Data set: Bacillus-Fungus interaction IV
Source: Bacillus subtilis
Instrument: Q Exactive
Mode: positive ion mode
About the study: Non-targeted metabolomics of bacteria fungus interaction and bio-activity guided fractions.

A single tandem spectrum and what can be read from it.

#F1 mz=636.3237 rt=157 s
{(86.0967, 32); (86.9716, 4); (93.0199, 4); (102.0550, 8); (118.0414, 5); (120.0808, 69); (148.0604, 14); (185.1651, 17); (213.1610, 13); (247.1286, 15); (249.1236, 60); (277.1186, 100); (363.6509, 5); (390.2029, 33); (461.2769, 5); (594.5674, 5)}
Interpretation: Likely formula C30H45N5O10 ([M+H]+, ion C30H46N5O10+).
Peak formulas, by exact mass: 86.0967 C5H12N+ | 102.0550 C4H8NO2+ | 120.0808 C8H10N+ | 148.0604 C5H10NO4+ | 185.1651 C10H21N2O+ | 247.1286 C10H19N2O5+ | 249.1236 C13H17N2O3+ | 277.1186 C14H17N2O4+ | 390.2029 C20H28N3O5+ | 461.2769 C24H37N4O5+
